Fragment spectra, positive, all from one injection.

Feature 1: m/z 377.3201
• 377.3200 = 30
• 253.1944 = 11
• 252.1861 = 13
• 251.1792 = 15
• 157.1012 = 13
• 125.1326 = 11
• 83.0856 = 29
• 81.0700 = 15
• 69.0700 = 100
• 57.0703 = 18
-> Ion formula C28H41+; adduct and structure open. Class: Steroids and steroid derivatives. Estimated probability 1.00. Eluted at 6.8 min.
Peaks:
- 57.0703 = C4H9+
- 69.0700 = C5H9+
- 81.0700 = C6H9+
- 83.0856 = C6H11+
- 125.1326 = C9H17+
- 157.1012 = C12H13+
- 251.1792 = C19H23+ (C9H18 lost)
- 253.1944 = C19H25+ (C9H16 lost)
- 377.3200 = C28H41+ precursor

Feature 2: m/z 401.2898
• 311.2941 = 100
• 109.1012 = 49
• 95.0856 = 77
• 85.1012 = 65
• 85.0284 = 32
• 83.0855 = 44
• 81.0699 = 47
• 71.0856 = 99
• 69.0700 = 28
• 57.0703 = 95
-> Level 3: related to the [M+H]+ ion of Ascorbyl palmitate, CCCCCCCCCCCCCCCC(=O)OCC(O)C1OC(=O)C(O)=C1O, with +H2 -O (-13.9793 Da). Ion C22H41O6+, neutral C22H40O6. Likely change: a carbonyl reduced to CH2. The formula is firmer than the structure. Eluted at 6.9 min.
Peaks:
- 57.0703 = C4H9+
- 69.0700 = C5H9+
- 71.0856 = C5H11+
- 81.0699 = C6H9+
- 83.0855 = C6H11+
- 85.0284 = C4H5O2+
- 85.1012 = C6H13+
- 95.0856 = C7H11+
- 109.1012 = C8H13+

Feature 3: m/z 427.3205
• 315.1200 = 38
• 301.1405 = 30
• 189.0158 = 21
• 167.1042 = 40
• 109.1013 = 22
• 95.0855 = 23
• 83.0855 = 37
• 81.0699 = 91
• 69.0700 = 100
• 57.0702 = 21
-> Ion formula C28H43O3+; adduct and structure open. Estimated probability 1.00. Eluted at 7.5 min.
Peaks:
- 57.0702 = C4H9+
- 69.0700 = C5H9+
- 81.0699 = C6H9+
- 83.0855 = C6H11+
- 95.0855 = C7H11+
- 109.1013 = C8H13+

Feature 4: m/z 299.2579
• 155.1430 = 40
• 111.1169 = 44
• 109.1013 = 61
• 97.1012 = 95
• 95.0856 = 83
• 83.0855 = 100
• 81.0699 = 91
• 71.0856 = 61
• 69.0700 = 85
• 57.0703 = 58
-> Ion formula C18H35O3+; adduct and structure open. Estimated probability 1.00. Eluted at 7.2 min.
Peaks:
- 57.0703 = C4H9+
- 69.0700 = C5H9+
- 71.0856 = C5H11+
- 81.0699 = C6H9+
- 83.0855 = C6H11+
- 95.0856 = C7H11+
- 97.1012 = C7H13+
- 109.1013 = C8H13+ (C10H22O3 lost)
- 111.1169 = C8H15+ (C10H20O3 lost)
- 155.1430 = C10H19O+ (C8H16O2 lost)

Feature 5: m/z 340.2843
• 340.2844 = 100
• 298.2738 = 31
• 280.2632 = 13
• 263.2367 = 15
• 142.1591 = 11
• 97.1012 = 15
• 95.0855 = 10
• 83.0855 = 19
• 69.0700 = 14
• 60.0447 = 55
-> C20H38NO3+; most likely C20H37NO3 as [M+H]+. No structure assigned. Class: Fatty Acyls. Estimated probability 0.80. Eluted at 7.1 min.
Peaks:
- 60.0447 = C2H6NO+
- 69.0700 = C5H9+
- 83.0855 = C6H11+
- 95.0855 = C7H11+
- 97.1012 = C7H13+
- 142.1591 = C9H20N+ (C11H18O3 lost)
- 263.2367 = C18H31O+ (C2H7NO2 lost)
- 280.2632 = C18H34NO+ (C2H4O2 lost)
- 298.2738 = C18H36NO2+ (C2H2O lost)
- 340.2844 = C20H38NO3+ precursor

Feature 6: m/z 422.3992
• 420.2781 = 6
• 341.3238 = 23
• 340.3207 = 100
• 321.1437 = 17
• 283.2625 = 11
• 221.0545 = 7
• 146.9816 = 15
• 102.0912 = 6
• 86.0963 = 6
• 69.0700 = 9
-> Ion formula C27H52NO2+; adduct and structure open. Estimated probability 0.96. Eluted at 6.9 min.
Peaks:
- 69.0700 = C5H9+
- 86.0963 = C5H12N+
- 102.0912 = C5H12NO+
- 283.2625 = C18H35O2+ (C9H17N lost)
- 340.3207 = C21H42NO2+ (C6H10 lost)

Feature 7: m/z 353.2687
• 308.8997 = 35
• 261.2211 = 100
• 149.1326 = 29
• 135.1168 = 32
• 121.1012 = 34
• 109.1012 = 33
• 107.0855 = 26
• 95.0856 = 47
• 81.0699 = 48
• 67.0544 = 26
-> Lipid MG 18:3 (C21H36O4, [M+H]+); chains and positions are not fixed. Estimated probability 0.93. Eluted at 7.0 min.
Peaks:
- 67.0544 = C5H7+
- 81.0699 = C6H9+
- 95.0856 = C7H11+
- 107.0855 = C8H11+
- 109.1012 = C8H13+
- 121.1012 = C9H13+
- 135.1168 = C10H15+
- 149.1326 = C11H17+
- 261.2211 = C18H29O+ (C3H8O3 lost)

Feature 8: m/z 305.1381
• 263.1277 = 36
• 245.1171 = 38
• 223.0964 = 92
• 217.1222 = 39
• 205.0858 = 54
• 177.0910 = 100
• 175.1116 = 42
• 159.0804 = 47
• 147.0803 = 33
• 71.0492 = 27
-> Tentative composition C17H21O5+. Estimated probability 0.78. Eluted at 7.4 min.
Peaks:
- 71.0492 = C4H7O+
- 147.0803 = C10H11O+ (C7H10O4 lost)
- 159.0804 = C11H11O+ (C6H10O4 lost)
- 175.1116 = C12H15O+ (C5H6O4 lost)
- 177.0910 = C11H13O2+ (C6H8O3 lost)
- 205.0858 = C12H13O3+ (C5H8O2 lost)
- 217.1222 = C14H17O2+ (C3H4O3 lost)
- 223.0964 = C12H15O4+ (C5H6O lost)
- 245.1171 = C15H17O3+ (C2H4O2 lost)
- 263.1277 = C15H19O4+ (C2H2O lost)

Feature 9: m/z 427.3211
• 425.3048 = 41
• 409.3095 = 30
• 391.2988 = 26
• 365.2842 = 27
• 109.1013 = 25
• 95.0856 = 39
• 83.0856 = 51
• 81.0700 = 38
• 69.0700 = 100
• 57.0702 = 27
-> C28H43O3+; most likely C28H42O3 as [M+H]+. No structure assigned. Estimated probability 0.77. Eluted at 7.0 min.
Peaks:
- 57.0702 = C4H9+
- 69.0700 = C5H9+
- 81.0700 = C6H9+
- 83.0856 = C6H11+
- 95.0856 = C7H11+
- 109.1013 = C8H13+
- 365.2842 = C26H37O+ (C2H6O2 lost)
- 391.2988 = C28H39O+ (2 H2O lost)
- 409.3095 = C28H41O2+ (H2O lost)
Possible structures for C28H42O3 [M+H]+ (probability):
- 5,8-Epidioxyergosta-6,9(11),22-trien-3-ol, CC(C)C(C)C=CC(C)C1CCC2C34C=CC5(CC(O)CCC5(C)C3=CCC12C)OO4 (0.07)
- CC(C)C(C)C=CC(C)C1CCC2C3C(=O)C4OC45CC(O)CCC5(C)C3=CCC12C (0.06)
- other (0.87)

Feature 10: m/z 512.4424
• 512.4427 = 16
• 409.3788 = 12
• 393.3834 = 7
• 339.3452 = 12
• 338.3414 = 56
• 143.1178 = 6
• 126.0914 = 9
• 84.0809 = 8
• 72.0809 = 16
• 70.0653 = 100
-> Tentative composition C29H58N3O4+. Estimated probability 0.53. Eluted at 6.8 min.
Peaks:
- 70.0653 = C4H8N+
- 72.0809 = C4H10N+
- 84.0809 = C5H10N+
- 126.0914 = C7H12NO+
- 143.1178 = C7H15N2O+
- 338.3414 = C22H44NO+ (C7H14N2O3 lost)
- 393.3834 = C25H49N2O+ (C4H9NO3 lost)
- 409.3788 = C25H49N2O2+ (C4H9NO2 lost)
- 512.4427 = C29H58N3O4+ precursor

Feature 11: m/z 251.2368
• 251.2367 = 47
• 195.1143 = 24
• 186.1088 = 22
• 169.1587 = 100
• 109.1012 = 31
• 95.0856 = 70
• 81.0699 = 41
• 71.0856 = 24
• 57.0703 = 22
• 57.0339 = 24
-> Ion formula C17H31O+; adduct and structure open. Estimated probability 1.00. Eluted at 6.7 min.
Peaks:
- 57.0339 = C3H5O+ (C14H26 lost)
- 57.0703 = C4H9+ (C13H22O lost)
- 71.0856 = C5H11+ (C12H20O lost)
- 81.0699 = C6H9+ (C11H22O lost)
- 95.0856 = C7H11+ (C10H20O lost)
- 109.1012 = C8H13+ (C9H18O lost)
- 169.1587 = C11H21O+ (C6H10 lost)
- 251.2367 = C17H31O+ precursor

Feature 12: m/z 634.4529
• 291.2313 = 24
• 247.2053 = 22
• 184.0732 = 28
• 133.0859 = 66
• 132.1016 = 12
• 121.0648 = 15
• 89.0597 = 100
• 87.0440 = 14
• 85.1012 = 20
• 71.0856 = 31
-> Ion formula C33H64NO10+; adduct and structure open. Estimated probability 1.00. Eluted at 6.9 min.
Peaks:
- 71.0856 = C5H11+
- 85.1012 = C6H13+
- 87.0440 = C4H7O2+
- 89.0597 = C4H9O2+
- 121.0648 = C8H9O+
- 133.0859 = C6H13O3+
- 184.0732 = C9H12O4+•
- 247.2053 = C17H27O+
- 291.2313 = C19H31O2+

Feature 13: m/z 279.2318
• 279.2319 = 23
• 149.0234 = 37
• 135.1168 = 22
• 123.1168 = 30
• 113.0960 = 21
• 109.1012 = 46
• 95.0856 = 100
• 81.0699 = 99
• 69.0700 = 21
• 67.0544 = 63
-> Ion formula C18H31O2+; adduct and structure open. Class: Fatty Acyls. Estimated probability 1.00. Eluted at 7.1 min.
Peaks:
- 67.0544 = C5H7+
- 69.0700 = C5H9+
- 81.0699 = C6H9+ (C12H22O2 lost)
- 95.0856 = C7H11+ (C11H20O2 lost)
- 109.1012 = C8H13+ (C10H18O2 lost)
- 113.0960 = C7H13O+ (C11H18O lost)
- 123.1168 = C9H15+ (C9H16O2 lost)
- 135.1168 = C10H15+ (C8H16O2 lost)
- 279.2319 = C18H31O2+ precursor

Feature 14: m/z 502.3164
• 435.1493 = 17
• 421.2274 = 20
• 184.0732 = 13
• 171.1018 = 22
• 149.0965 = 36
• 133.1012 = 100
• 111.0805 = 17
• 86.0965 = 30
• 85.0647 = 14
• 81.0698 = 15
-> Ion formula C29H44NO6+; adduct and structure open. Estimated probability 1.00. Eluted at 7.3 min.
Peaks:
- 81.0698 = C6H9+
- 85.0647 = C5H9O+
- 111.0805 = C7H11O+
- 133.1012 = C10H13+
- 149.0965 = C10H13O+
- 171.1018 = C9H15O3+
- 184.0732 = C9H12O4+•

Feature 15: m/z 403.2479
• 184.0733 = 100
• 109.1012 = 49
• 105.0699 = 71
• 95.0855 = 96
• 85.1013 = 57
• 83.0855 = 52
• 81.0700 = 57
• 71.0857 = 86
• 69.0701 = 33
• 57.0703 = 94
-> Ion C24H35O5+; neutral C24H34O5, RDBE 8; structure open. Eluted at 6.8 min.
Peaks:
- 57.0703 = C4H9+
- 69.0701 = C5H9+
- 71.0857 = C5H11+
- 81.0700 = C6H9+
- 83.0855 = C6H11+
- 85.1013 = C6H13+
- 95.0855 = C7H11+
- 105.0699 = C8H9+
- 109.1012 = C8H13+
- 184.0733 = C9H12O4+•

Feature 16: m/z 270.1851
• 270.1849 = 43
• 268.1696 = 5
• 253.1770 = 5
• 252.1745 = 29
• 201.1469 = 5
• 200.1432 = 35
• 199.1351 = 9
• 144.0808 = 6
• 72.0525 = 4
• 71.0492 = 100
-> C18H24NO+; most likely C18H23NO as [M+H]+. No structure assigned. Estimated probability 0.87. Eluted at 7.4 min.
Peaks:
- 71.0492 = C4H7O+ (C14H17N lost)
- 144.0808 = C10H10N+ (C8H14O lost)
- 200.1432 = C14H18N+ (C4H6O lost)
- 252.1745 = C18H22N+ (H2O lost)
- 270.1849 = C18H24NO+ precursor

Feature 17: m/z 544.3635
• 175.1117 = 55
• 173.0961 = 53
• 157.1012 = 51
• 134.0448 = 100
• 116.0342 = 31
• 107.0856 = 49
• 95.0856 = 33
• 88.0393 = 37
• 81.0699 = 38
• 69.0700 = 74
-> C32H50NO6+; most likely C32H49NO6 as [M+H]+. No structure assigned. Estimated probability 0.91. Eluted at 6.7 min.
Peaks:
- 69.0700 = C5H9+
- 81.0699 = C6H9+
- 88.0393 = C3H6NO2+
- 95.0856 = C7H11+
- 107.0856 = C8H11+
- 116.0342 = C4H6NO3+
- 134.0448 = C4H8NO4+
- 157.1012 = C12H13+
- 173.0961 = C12H13O+
- 175.1117 = C12H15O+

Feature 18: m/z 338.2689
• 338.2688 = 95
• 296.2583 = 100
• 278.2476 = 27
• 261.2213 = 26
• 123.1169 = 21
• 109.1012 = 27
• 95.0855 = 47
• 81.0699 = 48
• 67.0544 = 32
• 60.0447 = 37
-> Ion formula C20H36NO3+; adduct and structure open. Estimated probability 1.00. Eluted at 6.7 min.
Peaks:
- 60.0447 = C2H6NO+
- 67.0544 = C5H7+
- 81.0699 = C6H9+
- 95.0855 = C7H11+
- 109.1012 = C8H13+
- 123.1169 = C9H15+
- 261.2213 = C18H29O+ (C2H7NO2 lost)
- 278.2476 = C18H32NO+ (C2H4O2 lost)
- 296.2583 = C18H34NO2+ (C2H2O lost)
- 338.2688 = C20H36NO3+ precursor

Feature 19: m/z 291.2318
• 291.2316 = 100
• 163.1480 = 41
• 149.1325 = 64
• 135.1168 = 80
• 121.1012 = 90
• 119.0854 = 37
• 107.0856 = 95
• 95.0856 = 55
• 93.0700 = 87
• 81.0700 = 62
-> Ion formula C19H31O2+; adduct and structure open. Estimated probability 1.00. Eluted at 6.8 min.
Peaks:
- 81.0700 = C6H9+
- 93.0700 = C7H9+ (C12H22O2 lost)
- 95.0856 = C7H11+ (C12H20O2 lost)
- 107.0856 = C8H11+ (C11H20O2 lost)
- 119.0854 = C9H11+ (C10H20O2 lost)
- 121.1012 = C9H13+ (C10H18O2 lost)
- 135.1168 = C10H15+ (C9H16O2 lost)
- 149.1325 = C11H17+ (C8H14O2 lost)
- 163.1480 = C12H19+ (C7H12O2 lost)
- 291.2316 = C19H31O2+ precursor

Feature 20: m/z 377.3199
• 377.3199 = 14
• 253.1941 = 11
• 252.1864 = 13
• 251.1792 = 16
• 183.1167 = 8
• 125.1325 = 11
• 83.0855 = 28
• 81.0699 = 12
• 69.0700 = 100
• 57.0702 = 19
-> Ion formula C28H41+; adduct and structure open. Estimated probability 1.00. Eluted at 7.4 min.
Peaks:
- 57.0702 = C4H9+
- 69.0700 = C5H9+
- 81.0699 = C6H9+
- 83.0855 = C6H11+
- 125.1325 = C9H17+
- 183.1167 = C14H15+ (C14H26 lost)
- 251.1792 = C19H23+ (C9H18 lost)
- 252.1864 = C19H24+•
- 253.1941 = C19H25+ (C9H16 lost)
- 377.3199 = C28H41+ precursor

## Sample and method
The study covers: Alternaria sp. CIGOM4, Penicillium echinulatum CONTIG4, Biatriospora sp. CIGOM2, Penicillium sp. CIGOM10
Acquired on: Q Exactive Plus
Study design: Fungal strains isolated from deep-sea sediments of the Gulf of Mexico were grown on rice medium under different temperature, light and salinity conditions (OSMAC) to explore their chemistry and antimicrobial potential. Extracts were profiled by LC-MS/MS and molecular networking.
Material: rice culture organic extract
Title: CIGOM SELECTED 15 g 20210726 MASSIVE
